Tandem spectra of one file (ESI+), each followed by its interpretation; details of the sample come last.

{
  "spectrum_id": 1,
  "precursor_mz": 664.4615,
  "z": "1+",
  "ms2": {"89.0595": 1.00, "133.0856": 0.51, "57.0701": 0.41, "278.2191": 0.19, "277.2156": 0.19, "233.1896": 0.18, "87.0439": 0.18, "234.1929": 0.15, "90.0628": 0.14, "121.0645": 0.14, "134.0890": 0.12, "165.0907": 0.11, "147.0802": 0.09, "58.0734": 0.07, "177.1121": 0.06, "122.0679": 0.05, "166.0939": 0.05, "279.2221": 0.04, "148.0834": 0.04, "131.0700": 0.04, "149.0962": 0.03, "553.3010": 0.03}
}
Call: Ion C34H66NO11+, likely [M+NH4]+ of C34H62O11; structure open. Observed at 10.2 min.
Assigned peaks: m/z 277.2156 C18H29O2+; m/z 233.1896 C16H25O+; m/z 177.1121 C8H17O4+; m/z 165.0907 C10H13O2+; m/z 147.0802 C10H11O+; m/z 133.0856 C6H13O3+; m/z 121.0645 C8H9O+; m/z 89.0595 C4H9O2+; m/z 87.0439 C4H7O2+; m/z 57.0701 C4H9+
Possible structures for C34H62O11 [M+NH4]+ (probability): Oxtoxynol-10, CC(C)(C)CC(C)(C)c1ccc(OCCOCCOCCOCCOCCOCCOCCOCCOCCOCCO)cc1 (0.48); CCCCCCCCc1ccc(OCCOCCOCCOCCOCCOCCOCCOCCOCCOCCO)cc1 (0.10); not listed (0.42)

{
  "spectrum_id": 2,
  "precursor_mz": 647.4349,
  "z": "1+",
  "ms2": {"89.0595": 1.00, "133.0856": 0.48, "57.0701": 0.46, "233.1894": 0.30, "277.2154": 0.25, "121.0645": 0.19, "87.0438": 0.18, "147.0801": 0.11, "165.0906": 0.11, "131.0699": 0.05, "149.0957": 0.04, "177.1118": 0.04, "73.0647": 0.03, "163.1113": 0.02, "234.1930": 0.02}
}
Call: The ion is C34H63O11+. Observed at 10.3 min.
Assigned peaks: m/z 277.2154 C18H29O2+; m/z 233.1894 C16H25O+; m/z 165.0906 C10H13O2+; m/z 149.0957 C10H13O+; m/z 147.0801 C10H11O+; m/z 133.0856 C6H13O3+; m/z 131.0699 C6H11O3+; m/z 121.0645 C8H9O+; m/z 89.0595 C4H9O2+; m/z 87.0438 C4H7O2+; m/z 57.0701 C4H9+

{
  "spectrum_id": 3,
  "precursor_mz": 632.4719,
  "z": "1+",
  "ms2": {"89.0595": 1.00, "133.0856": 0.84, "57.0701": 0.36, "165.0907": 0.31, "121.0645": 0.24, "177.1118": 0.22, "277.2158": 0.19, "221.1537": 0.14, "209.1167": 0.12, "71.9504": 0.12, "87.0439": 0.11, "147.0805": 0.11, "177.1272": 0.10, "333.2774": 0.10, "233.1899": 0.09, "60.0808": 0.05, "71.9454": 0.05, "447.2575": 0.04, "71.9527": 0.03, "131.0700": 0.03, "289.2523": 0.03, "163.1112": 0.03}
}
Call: Ion C34H66NO9+, likely [M+NH4]+ of C34H62O9; structure open. Observed at 10.0 min.
Assigned peaks: m/z 447.2575 C22H39O9+ loss of C12H27N; m/z 333.2774 C22H37O2+; m/z 277.2158 C18H29O2+; m/z 233.1899 C16H25O+; m/z 221.1537 C14H21O2+; m/z 209.1167 C12H17O3+; m/z 177.1272 C12H17O+; m/z 165.0907 C10H13O2+; m/z 147.0805 C10H11O+; m/z 121.0645 C8H9O+; m/z 87.0439 C4H7O2+; m/z 57.0701 C4H9+

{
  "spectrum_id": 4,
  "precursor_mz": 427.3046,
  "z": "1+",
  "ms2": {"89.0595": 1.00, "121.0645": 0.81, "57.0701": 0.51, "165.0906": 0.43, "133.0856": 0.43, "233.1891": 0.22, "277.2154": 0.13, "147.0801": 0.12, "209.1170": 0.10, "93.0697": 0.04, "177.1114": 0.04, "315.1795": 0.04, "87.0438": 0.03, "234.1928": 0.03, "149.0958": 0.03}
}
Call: Ion C24H43O6+, likely [M+H]+ of C24H42O6; structure open. Observed at 10.3 min.
Assigned peaks: m/z 277.2154 C18H29O2+ loss of C6H14O4; m/z 233.1891 C16H25O+ loss of C8H18O5; m/z 209.1170 C12H17O3+; m/z 165.0906 C10H13O2+; m/z 147.0801 C10H11O+; m/z 121.0645 C8H9O+; m/z 93.0697 C7H9+; m/z 57.0701 C4H9+
Possible structures for C24H42O6 [M+H]+ (probability): CC(C)(C)CC(C)(C)c1ccc(OCCOCCOCCOCCOCCO)cc1 (0.53); not listed (0.47)

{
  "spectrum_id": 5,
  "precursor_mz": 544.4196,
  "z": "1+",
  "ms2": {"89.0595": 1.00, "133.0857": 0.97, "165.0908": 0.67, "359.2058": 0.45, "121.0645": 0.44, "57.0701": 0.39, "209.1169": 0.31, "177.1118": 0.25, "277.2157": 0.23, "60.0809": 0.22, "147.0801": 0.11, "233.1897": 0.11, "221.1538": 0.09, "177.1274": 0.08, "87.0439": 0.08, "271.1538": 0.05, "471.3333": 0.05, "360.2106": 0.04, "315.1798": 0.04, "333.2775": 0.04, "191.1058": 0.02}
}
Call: The ion is C30H58NO7+. Observed at 10.1 min.
Assigned peaks: m/z 359.2058 C18H31O7+ loss of C12H27N; m/z 315.1798 C16H27O6+; m/z 277.2157 C18H29O2+; m/z 271.1538 C14H23O5+; m/z 233.1897 C16H25O+; m/z 221.1538 C14H21O2+; m/z 209.1169 C12H17O3+; m/z 177.1274 C12H17O+; m/z 165.0908 C10H13O2+; m/z 147.0801 C10H11O+; m/z 121.0645 C8H9O+; m/z 87.0439 C4H7O2+; m/z 57.0701 C4H9+

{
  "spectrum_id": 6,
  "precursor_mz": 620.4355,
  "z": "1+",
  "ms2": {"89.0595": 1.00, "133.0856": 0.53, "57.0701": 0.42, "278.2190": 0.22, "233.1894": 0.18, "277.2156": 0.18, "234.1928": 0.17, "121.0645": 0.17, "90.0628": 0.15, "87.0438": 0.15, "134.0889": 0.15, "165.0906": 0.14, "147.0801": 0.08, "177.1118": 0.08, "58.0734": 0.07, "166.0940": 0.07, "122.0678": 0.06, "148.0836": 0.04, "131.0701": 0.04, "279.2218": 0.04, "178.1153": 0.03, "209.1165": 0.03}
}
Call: Ion C32H62NO10+, likely [M+NH4]+ of C32H58O10; structure open. Observed at 10.1 min.
Assigned peaks: m/z 277.2156 C18H29O2+; m/z 233.1894 C16H25O+; m/z 177.1118 C8H17O4+; m/z 165.0906 C10H13O2+; m/z 147.0801 C10H11O+; m/z 133.0856 C6H13O3+; m/z 121.0645 C8H9O+; m/z 89.0595 C4H9O2+; m/z 87.0438 C4H7O2+; m/z 57.0701 C4H9+
Possible structures for C32H58O10 [M+NH4]+ (probability): Igepal CA, CC(C)(C)CC(C)(C)c1ccc(OCCOCCOCCOCCOCCOCCOCCOCCOCCO)cc1 (0.48); CCCCCCCCc1ccc(OCCOCCOCCOCCOCCOCCOCCOCCOCCO)cc1 (0.10); not listed (0.42)

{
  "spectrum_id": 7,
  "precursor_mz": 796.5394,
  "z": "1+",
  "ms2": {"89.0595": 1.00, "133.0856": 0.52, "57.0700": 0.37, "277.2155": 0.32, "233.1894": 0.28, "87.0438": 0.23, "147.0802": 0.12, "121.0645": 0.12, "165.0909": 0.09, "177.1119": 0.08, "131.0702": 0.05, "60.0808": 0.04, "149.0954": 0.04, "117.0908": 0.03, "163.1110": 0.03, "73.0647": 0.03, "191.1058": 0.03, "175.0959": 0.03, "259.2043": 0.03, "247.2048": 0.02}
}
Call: Ion C40H78NO14+, likely [M+NH4]+ of C40H74O14; structure open. Class: Benzene and substituted derivatives. Observed at 10.2 min.
Assigned peaks: m/z 277.2155 C18H29O2+; m/z 233.1894 C16H25O+; m/z 177.1119 C8H17O4+; m/z 165.0909 C10H13O2+; m/z 149.0954 C10H13O+; m/z 147.0802 C10H11O+; m/z 133.0856 C6H13O3+; m/z 131.0702 C6H11O3+; m/z 121.0645 C8H9O+; m/z 89.0595 C4H9O2+; m/z 87.0438 C4H7O2+; m/z 57.0700 C4H9+
Possible structures for C40H74O14 [M+NH4]+ (probability): Triton X-100.13, CC(C)(C)CC(C)(C)c1ccc(OCCOCCOCCOCCOCCOCCOCCOCCOCCOCCOCCOCCOCCO)cc1 (0.48); CCCCCCCCc1ccc(OCCOCCOCCOCCOCCOCCOCCOCCOCCOCCOCCOCCOCCO)cc1 (0.15); not listed (0.37)

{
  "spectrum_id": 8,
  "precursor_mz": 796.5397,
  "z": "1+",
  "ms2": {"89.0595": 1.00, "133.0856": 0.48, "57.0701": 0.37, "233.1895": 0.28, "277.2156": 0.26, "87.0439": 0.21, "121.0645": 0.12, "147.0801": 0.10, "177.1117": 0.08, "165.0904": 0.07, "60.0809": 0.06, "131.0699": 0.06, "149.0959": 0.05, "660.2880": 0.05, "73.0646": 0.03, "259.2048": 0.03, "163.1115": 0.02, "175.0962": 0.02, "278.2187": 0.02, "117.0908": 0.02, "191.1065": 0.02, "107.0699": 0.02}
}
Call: Ion C40H78NO14+, likely [M+NH4]+ of C40H74O14; structure open. Observed at 10.1 min.
Assigned peaks: m/z 277.2156 C18H29O2+; m/z 233.1895 C16H25O+; m/z 177.1117 C8H17O4+; m/z 165.0904 C10H13O2+; m/z 149.0959 C10H13O+; m/z 147.0801 C10H11O+; m/z 133.0856 C6H13O3+; m/z 131.0699 C6H11O3+; m/z 121.0645 C8H9O+; m/z 89.0595 C4H9O2+; m/z 87.0439 C4H7O2+; m/z 57.0701 C4H9+
Possible structures for C40H74O14 [M+NH4]+ (probability): Triton X-100.13, CC(C)(C)CC(C)(C)c1ccc(OCCOCCOCCOCCOCCOCCOCCOCCOCCOCCOCCOCCOCCO)cc1 (0.48); CCCCCCCCc1ccc(OCCOCCOCCOCCOCCOCCOCCOCCOCCOCCOCCOCCOCCO)cc1 (0.15); not listed (0.37)

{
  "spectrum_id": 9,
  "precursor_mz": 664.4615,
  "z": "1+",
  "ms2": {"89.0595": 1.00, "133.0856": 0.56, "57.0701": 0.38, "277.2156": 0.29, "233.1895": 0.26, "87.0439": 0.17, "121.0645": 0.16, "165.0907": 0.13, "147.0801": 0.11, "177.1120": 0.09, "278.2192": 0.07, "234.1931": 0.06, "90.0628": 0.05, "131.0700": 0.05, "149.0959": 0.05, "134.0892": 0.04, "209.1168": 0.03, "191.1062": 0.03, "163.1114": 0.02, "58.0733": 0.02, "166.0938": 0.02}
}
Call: Ion C34H66NO11+, likely [M+NH4]+ of C34H62O11; structure open. Observed at 10.2 min.
Assigned peaks: m/z 277.2156 C18H29O2+; m/z 233.1895 C16H25O+; m/z 177.1120 C8H17O4+; m/z 165.0907 C10H13O2+; m/z 149.0959 C10H13O+; m/z 147.0801 C10H11O+; m/z 133.0856 C6H13O3+; m/z 131.0700 C6H11O3+; m/z 121.0645 C8H9O+; m/z 89.0595 C4H9O2+; m/z 87.0439 C4H7O2+; m/z 57.0701 C4H9+
Possible structures for C34H62O11 [M+NH4]+ (probability): Oxtoxynol-10, CC(C)(C)CC(C)(C)c1ccc(OCCOCCOCCOCCOCCOCCOCCOCCOCCOCCO)cc1 (0.48); CCCCCCCCc1ccc(OCCOCCOCCOCCOCCOCCOCCOCCOCCOCCO)cc1 (0.10); not listed (0.42)

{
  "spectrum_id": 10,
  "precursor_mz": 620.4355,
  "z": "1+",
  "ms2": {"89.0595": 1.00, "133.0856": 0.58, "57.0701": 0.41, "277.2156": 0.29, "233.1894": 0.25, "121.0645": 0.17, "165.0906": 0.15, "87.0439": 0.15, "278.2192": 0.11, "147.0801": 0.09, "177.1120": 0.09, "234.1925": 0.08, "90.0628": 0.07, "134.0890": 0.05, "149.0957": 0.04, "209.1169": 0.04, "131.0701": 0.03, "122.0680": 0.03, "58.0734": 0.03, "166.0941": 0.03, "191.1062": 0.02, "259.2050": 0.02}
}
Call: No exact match. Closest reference: Nonoxynol-9, CCCCCCCCCc1ccc(OCCOCCOCCOCCOCCOCCOCCOCCOCCO)cc1 ([M+NH4]+ 634.4525), shifted by -14.0157 (-CH2). 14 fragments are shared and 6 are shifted. So [M+NH4]+ of C32H58O10. Probably one CH2 fewer (demethylated form or lower homolog); the site is not known. Treat the relationship as a lead only. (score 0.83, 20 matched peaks). Observed at 10.2 min.
Assigned peaks: m/z 277.2156 C18H29O2+; m/z 259.2050 C18H27O+; m/z 233.1894 C16H25O+; m/z 209.1169 C12H17O3+; m/z 191.1062 C12H15O2+; m/z 177.1120 C8H17O4+; m/z 165.0906 C10H13O2+; m/z 149.0957 C10H13O+; m/z 147.0801 C10H11O+; m/z 133.0856 C6H13O3+; m/z 131.0701 C6H11O3+; m/z 121.0645 C8H9O+; m/z 89.0595 C4H9O2+; m/z 87.0439 C4H7O2+; m/z 57.0701 C4H9+

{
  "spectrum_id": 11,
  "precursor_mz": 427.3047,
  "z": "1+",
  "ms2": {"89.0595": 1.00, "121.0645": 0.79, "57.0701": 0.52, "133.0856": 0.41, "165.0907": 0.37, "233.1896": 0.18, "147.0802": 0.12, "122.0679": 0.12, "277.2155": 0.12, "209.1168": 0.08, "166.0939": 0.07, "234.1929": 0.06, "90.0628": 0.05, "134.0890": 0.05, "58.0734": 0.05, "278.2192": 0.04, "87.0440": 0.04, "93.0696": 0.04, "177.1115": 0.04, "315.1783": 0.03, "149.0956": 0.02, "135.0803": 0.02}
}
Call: Ion C24H43O6+, likely [M+H]+ of C24H42O6; structure open. Observed at 10.0 min.
Assigned peaks: m/z 277.2155 C18H29O2+ loss of C6H14O4; m/z 233.1896 C16H25O+ loss of C8H18O5; m/z 209.1168 C12H17O3+; m/z 165.0907 C10H13O2+; m/z 147.0802 C10H11O+; m/z 121.0645 C8H9O+; m/z 93.0696 C7H9+; m/z 87.0440 C4H7O2+; m/z 57.0701 C4H9+
Possible structures for C24H42O6 [M+H]+ (probability): CC(C)(C)CC(C)(C)c1ccc(OCCOCCOCCOCCOCCO)cc1 (0.52); not listed (0.48)

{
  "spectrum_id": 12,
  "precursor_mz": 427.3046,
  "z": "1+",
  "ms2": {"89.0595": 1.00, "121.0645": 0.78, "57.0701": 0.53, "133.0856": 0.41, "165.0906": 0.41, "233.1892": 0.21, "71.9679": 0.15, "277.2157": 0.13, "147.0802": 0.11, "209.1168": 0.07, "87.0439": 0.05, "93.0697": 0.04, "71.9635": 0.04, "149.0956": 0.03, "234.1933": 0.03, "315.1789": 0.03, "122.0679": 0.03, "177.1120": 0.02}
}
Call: Ion C24H43O6+, likely [M+H]+ of C24H42O6; structure open. Observed at 10.1 min.
Assigned peaks: m/z 277.2157 C18H29O2+ loss of C6H14O4; m/z 233.1892 C16H25O+ loss of C8H18O5; m/z 209.1168 C12H17O3+; m/z 165.0906 C10H13O2+; m/z 147.0802 C10H11O+; m/z 121.0645 C8H9O+; m/z 93.0697 C7H9+; m/z 87.0439 C4H7O2+; m/z 57.0701 C4H9+
Possible structures for C24H42O6 [M+H]+ (probability): CC(C)(C)CC(C)(C)c1ccc(OCCOCCOCCOCCOCCO)cc1 (0.52); not listed (0.48)

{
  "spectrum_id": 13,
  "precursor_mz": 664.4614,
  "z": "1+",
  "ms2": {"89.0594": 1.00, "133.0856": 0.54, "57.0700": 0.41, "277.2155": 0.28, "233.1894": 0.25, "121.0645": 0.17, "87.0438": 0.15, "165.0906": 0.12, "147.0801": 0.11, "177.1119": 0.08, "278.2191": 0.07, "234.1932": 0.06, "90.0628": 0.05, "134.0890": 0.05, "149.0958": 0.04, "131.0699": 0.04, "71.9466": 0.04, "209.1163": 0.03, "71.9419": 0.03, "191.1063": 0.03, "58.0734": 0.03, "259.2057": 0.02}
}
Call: Ion C34H66NO11+, likely [M+NH4]+ of C34H62O11; structure open. Observed at 10.0 min.
Assigned peaks: m/z 277.2155 C18H29O2+; m/z 233.1894 C16H25O+; m/z 177.1119 C8H17O4+; m/z 165.0906 C10H13O2+; m/z 149.0958 C10H13O+; m/z 147.0801 C10H11O+; m/z 133.0856 C6H13O3+; m/z 131.0699 C6H11O3+; m/z 121.0645 C8H9O+; m/z 89.0594 C4H9O2+; m/z 87.0438 C4H7O2+; m/z 57.0700 C4H9+
Possible structures for C34H62O11 [M+NH4]+ (probability): Oxtoxynol-10, CC(C)(C)CC(C)(C)c1ccc(OCCOCCOCCOCCOCCOCCOCCOCCOCCOCCO)cc1 (0.48); CCCCCCCCc1ccc(OCCOCCOCCOCCOCCOCCOCCOCCOCCOCCO)cc1 (0.10); not listed (0.42)

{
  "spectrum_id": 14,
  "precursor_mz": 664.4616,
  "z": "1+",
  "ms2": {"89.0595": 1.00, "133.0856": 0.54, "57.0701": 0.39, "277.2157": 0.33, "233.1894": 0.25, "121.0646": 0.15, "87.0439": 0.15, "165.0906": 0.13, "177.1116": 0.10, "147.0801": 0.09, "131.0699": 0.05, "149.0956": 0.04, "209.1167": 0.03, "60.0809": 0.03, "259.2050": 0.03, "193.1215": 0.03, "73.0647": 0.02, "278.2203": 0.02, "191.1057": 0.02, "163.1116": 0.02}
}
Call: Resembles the [M+NH4]+ spectrum of Nonoxynol-9 (CCCCCCCCCc1ccc(OCCOCCOCCOCCOCCOCCOCCOCCOCCO)cc1, m/z 634.4525); the precursor differs by +CH2O. (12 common, 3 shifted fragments) Ion C34H66NO11+, neutral C34H62O11. The scaffold is a hypothesis. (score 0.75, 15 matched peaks). Observed at 10.0 min.
Assigned peaks: m/z 277.2157 C18H29O2+; m/z 209.1167 C12H17O3+; m/z 193.1215 C12H17O2+; m/z 191.1057 C12H15O2+; m/z 177.1116 C8H17O4+; m/z 165.0906 C10H13O2+; m/z 163.1116 C11H15O+; m/z 149.0956 C10H13O+; m/z 147.0801 C10H11O+; m/z 133.0856 C6H13O3+; m/z 131.0699 C6H11O3+; m/z 121.0646 C8H9O+; m/z 89.0595 C4H9O2+; m/z 87.0439 C4H7O2+; m/z 57.0701 C4H9+

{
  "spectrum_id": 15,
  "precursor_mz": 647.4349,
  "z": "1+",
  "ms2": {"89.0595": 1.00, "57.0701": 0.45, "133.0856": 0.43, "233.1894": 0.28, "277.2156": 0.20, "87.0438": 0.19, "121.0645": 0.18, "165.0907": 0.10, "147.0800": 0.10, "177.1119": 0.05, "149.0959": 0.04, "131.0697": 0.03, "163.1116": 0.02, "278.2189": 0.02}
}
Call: The ion is C34H63O11+. Observed at 10.1 min.
Assigned peaks: m/z 277.2156 C18H29O2+; m/z 233.1894 C16H25O+; m/z 177.1119 C8H17O4+; m/z 165.0907 C10H13O2+; m/z 149.0959 C10H13O+; m/z 147.0800 C10H11O+; m/z 133.0856 C6H13O3+; m/z 121.0645 C8H9O+; m/z 89.0595 C4H9O2+; m/z 87.0438 C4H7O2+; m/z 57.0701 C4H9+

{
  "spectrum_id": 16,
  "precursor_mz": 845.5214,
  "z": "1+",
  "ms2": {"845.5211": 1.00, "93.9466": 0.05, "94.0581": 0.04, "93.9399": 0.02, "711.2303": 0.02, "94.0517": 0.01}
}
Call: Not annotated. Observed at 10.0 min.

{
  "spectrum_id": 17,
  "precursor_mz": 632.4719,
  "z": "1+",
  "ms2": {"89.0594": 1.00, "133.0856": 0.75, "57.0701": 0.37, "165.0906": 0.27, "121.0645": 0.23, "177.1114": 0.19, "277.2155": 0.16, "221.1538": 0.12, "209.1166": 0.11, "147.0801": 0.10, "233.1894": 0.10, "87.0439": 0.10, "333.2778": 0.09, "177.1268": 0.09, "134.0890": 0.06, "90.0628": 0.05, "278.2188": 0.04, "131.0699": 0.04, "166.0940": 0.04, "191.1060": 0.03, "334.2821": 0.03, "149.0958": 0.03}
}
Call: Ion C34H66NO9+, likely [M+NH4]+ of C34H62O9; structure open. Observed at 10.0 min.
Assigned peaks: m/z 333.2778 C22H37O2+; m/z 277.2155 C18H29O2+; m/z 233.1894 C16H25O+; m/z 221.1538 C14H21O2+; m/z 209.1166 C12H17O3+; m/z 177.1268 C12H17O+; m/z 165.0906 C10H13O2+; m/z 147.0801 C10H11O+; m/z 131.0699 C6H11O3+; m/z 121.0645 C8H9O+; m/z 87.0439 C4H7O2+; m/z 57.0701 C4H9+

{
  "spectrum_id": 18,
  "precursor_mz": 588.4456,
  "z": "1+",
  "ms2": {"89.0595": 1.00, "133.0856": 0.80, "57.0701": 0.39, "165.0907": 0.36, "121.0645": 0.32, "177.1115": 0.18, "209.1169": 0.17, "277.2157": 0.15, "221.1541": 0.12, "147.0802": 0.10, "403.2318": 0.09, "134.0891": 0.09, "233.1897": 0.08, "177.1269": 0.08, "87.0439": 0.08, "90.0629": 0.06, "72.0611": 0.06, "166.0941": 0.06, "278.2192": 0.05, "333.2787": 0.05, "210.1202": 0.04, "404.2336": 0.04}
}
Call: Ion C32H62NO8+, likely [M+NH4]+ of C32H58O8; structure open. Class: Benzene and substituted derivatives. Observed at 10.1 min.
Assigned peaks: m/z 403.2318 C20H35O8+ loss of C12H27N; m/z 277.2157 C18H29O2+; m/z 233.1897 C16H25O+; m/z 209.1169 C12H17O3+; m/z 177.1269 C12H17O+; m/z 165.0907 C10H13O2+; m/z 147.0802 C10H11O+; m/z 121.0645 C8H9O+; m/z 87.0439 C4H7O2+; m/z 57.0701 C4H9+

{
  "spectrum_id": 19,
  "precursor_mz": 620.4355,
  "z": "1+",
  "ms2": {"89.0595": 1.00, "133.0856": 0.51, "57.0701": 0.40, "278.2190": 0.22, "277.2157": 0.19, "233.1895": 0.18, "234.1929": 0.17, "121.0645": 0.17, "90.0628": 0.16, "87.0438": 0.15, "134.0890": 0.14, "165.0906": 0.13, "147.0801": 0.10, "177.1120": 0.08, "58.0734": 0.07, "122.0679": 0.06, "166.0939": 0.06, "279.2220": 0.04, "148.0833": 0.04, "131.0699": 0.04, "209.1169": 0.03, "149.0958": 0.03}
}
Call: Level 3: related to the [M+NH4]+ ion of Nonoxynol-9, CCCCCCCCCc1ccc(OCCOCCOCCOCCOCCOCCOCCOCCOCCO)cc1, with -CH2 (-14.0157 Da). 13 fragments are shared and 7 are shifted. Ion C32H62NO10+, neutral C32H58O10. Treat the relationship as a lead only. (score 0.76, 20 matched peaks). Observed at 10.3 min.
Assigned peaks: m/z 277.2157 C18H29O2+; m/z 233.1895 C16H25O+; m/z 209.1169 C12H17O3+; m/z 177.1120 C8H17O4+; m/z 165.0906 C10H13O2+; m/z 149.0958 C10H13O+; m/z 147.0801 C10H11O+; m/z 133.0856 C6H13O3+; m/z 131.0699 C6H11O3+; m/z 121.0645 C8H9O+; m/z 89.0595 C4H9O2+; m/z 87.0438 C4H7O2+; m/z 57.0701 C4H9+

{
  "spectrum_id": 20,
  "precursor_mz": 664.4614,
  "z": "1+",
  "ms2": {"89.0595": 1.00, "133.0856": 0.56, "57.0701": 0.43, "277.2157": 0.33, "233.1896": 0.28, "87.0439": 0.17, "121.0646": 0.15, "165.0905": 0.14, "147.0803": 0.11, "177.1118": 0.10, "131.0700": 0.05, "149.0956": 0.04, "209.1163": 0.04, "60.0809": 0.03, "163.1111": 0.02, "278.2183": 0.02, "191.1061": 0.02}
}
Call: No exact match. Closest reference: Nonoxynol-9, CCCCCCCCCc1ccc(OCCOCCOCCOCCOCCOCCOCCOCCOCCO)cc1 ([M+NH4]+ 634.4525), shifted by +30.0106 (+CH2O). (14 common, 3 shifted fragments) Likely C34H62O11, observed as [M+NH4]+. Treat the relationship as a lead only. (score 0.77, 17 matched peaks). Observed at 10.2 min.
Assigned peaks: m/z 277.2157 C18H29O2+; m/z 209.1163 C12H17O3+; m/z 191.1061 C12H15O2+; m/z 177.1118 C8H17O4+; m/z 165.0905 C10H13O2+; m/z 163.1111 C11H15O+; m/z 149.0956 C10H13O+; m/z 147.0803 C10H11O+; m/z 133.0856 C6H13O3+; m/z 131.0700 C6H11O3+; m/z 121.0646 C8H9O+; m/z 89.0595 C4H9O2+; m/z 87.0439 C4H7O2+; m/z 57.0701 C4H9+

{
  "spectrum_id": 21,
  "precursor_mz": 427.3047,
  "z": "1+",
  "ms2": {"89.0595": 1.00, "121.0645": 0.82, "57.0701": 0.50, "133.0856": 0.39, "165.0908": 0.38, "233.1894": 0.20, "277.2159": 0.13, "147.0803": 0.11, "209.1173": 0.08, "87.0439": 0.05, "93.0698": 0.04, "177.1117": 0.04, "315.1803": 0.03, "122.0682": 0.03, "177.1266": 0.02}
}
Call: Ion C24H43O6+, likely [M+H]+ of C24H42O6; structure open. Observed at 10.0 min.
Assigned peaks: m/z 277.2159 C18H29O2+ loss of C6H14O4; m/z 233.1894 C16H25O+ loss of C8H18O5; m/z 209.1173 C12H17O3+; m/z 165.0908 C10H13O2+; m/z 147.0803 C10H11O+; m/z 121.0645 C8H9O+; m/z 93.0698 C7H9+; m/z 87.0439 C4H7O2+; m/z 57.0701 C4H9+
Possible structures for C24H42O6 [M+H]+ (probability): CC(C)(C)CC(C)(C)c1ccc(OCCOCCOCCOCCOCCO)cc1 (0.53); not listed (0.47)

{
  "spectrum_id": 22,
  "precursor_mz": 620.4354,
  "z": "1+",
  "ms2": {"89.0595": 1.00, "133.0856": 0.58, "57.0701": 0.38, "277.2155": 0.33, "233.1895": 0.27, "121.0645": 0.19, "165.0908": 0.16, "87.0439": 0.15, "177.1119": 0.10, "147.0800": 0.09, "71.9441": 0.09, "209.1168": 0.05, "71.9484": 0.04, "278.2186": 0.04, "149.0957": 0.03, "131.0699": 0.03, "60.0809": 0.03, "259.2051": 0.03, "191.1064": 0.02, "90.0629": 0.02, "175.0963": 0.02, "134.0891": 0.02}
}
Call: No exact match. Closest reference: Nonoxynol-9, CCCCCCCCCc1ccc(OCCOCCOCCOCCOCCOCCOCCOCCOCCO)cc1 ([M+NH4]+ 634.4525), shifted by -14.0157 (-CH2). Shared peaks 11, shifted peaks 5. Likely C32H58O10, observed as [M+NH4]+. Reads as one CH2 fewer (demethylated form or lower homolog). The formula is firmer than the structure. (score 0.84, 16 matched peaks). Observed at 10.0 min.
Assigned peaks: m/z 277.2155 C18H29O2+; m/z 259.2051 C18H27O+; m/z 233.1895 C16H25O+; m/z 209.1168 C12H17O3+; m/z 191.1064 C12H15O2+; m/z 177.1119 C8H17O4+; m/z 175.0963 C8H15O4+; m/z 165.0908 C10H13O2+; m/z 149.0957 C10H13O+; m/z 147.0800 C10H11O+; m/z 133.0856 C6H13O3+; m/z 131.0699 C6H11O3+; m/z 121.0645 C8H9O+; m/z 89.0595 C4H9O2+; m/z 87.0439 C4H7O2+; m/z 57.0701 C4H9+

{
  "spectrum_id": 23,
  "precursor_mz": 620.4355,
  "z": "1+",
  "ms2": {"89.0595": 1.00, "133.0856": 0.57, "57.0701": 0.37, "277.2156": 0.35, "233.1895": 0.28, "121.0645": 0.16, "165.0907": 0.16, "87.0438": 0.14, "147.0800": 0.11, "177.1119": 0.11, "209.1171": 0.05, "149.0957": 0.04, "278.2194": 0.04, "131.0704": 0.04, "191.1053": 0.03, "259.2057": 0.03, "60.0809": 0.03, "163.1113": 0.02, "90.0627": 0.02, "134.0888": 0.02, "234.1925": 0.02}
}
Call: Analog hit: Nonoxynol-9 | CCCCCCCCCc1ccc(OCCOCCOCCOCCOCCOCCOCCOCCOCCO)cc1 | [M+NH4]+ | delta -14.0157 | -CH2. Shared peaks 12, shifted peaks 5. That gives C32H58O10 ([M+NH4]+). Likely change: one CH2 fewer (demethylated form or lower homolog). The formula is firmer than the structure. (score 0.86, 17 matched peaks). Observed at 10.2 min.
Assigned peaks: m/z 277.2156 C18H29O2+; m/z 259.2057 C18H27O+; m/z 233.1895 C16H25O+; m/z 209.1171 C12H17O3+; m/z 191.1053 C12H15O2+; m/z 177.1119 C8H17O4+; m/z 165.0907 C10H13O2+; m/z 163.1113 C11H15O+; m/z 149.0957 C10H13O+; m/z 147.0800 C10H11O+; m/z 133.0856 C6H13O3+; m/z 131.0704 C6H11O3+; m/z 121.0645 C8H9O+; m/z 89.0595 C4H9O2+; m/z 87.0438 C4H7O2+; m/z 57.0701 C4H9+

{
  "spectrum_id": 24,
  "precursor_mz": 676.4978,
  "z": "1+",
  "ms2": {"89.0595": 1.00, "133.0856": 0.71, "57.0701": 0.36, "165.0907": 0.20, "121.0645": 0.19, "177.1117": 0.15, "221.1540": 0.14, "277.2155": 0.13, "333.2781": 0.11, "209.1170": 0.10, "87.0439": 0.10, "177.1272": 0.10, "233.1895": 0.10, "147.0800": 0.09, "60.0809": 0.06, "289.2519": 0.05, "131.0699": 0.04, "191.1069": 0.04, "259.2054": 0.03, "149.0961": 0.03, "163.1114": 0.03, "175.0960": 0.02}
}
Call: The ion is C36H70NO10+. Observed at 10.0 min.
Assigned peaks: m/z 333.2781 C22H37O2+; m/z 289.2519 C20H33O+; m/z 277.2155 C18H29O2+; m/z 233.1895 C16H25O+; m/z 209.1170 C12H17O3+; m/z 177.1272 C12H17O+; m/z 165.0907 C10H13O2+; m/z 147.0800 C10H11O+; m/z 131.0699 C6H11O3+; m/z 121.0645 C8H9O+; m/z 87.0439 C4H7O2+; m/z 57.0701 C4H9+

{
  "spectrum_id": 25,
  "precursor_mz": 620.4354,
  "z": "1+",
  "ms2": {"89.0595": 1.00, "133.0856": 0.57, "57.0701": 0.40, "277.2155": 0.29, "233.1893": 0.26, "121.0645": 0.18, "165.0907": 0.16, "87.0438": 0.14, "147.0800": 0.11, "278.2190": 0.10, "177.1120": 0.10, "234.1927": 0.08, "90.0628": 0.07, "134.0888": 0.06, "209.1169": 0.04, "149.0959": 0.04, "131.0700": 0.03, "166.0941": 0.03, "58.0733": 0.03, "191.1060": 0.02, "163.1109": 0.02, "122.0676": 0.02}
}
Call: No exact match. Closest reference: Nonoxynol-9, CCCCCCCCCc1ccc(OCCOCCOCCOCCOCCOCCOCCOCCOCCO)cc1 ([M+NH4]+ 634.4525), shifted by -14.0157 (-CH2). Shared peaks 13, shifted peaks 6. So [M+NH4]+ of C32H58O10. Most simply one CH2 fewer (demethylated form or lower homolog), position undetermined. The scaffold is a hypothesis. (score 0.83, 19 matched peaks). Observed at 10.0 min.
Assigned peaks: m/z 277.2155 C18H29O2+; m/z 233.1893 C16H25O+; m/z 209.1169 C12H17O3+; m/z 191.1060 C12H15O2+; m/z 177.1120 C8H17O4+; m/z 165.0907 C10H13O2+; m/z 163.1109 C11H15O+; m/z 149.0959 C10H13O+; m/z 147.0800 C10H11O+; m/z 133.0856 C6H13O3+; m/z 131.0700 C6H11O3+; m/z 121.0645 C8H9O+; m/z 89.0595 C4H9O2+; m/z 87.0438 C4H7O2+; m/z 57.0701 C4H9+

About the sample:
Sample origin: Staphylococcus aureus
Acquired on: Q Exactive Plus
Sample: material: purified lipoprotein Lpl1 tryptic digest; strain: SA113; extract: trypsin digest in MeOH/H2O 1:1
Title: Staphylococcus aureus lipopeptides
MassIVE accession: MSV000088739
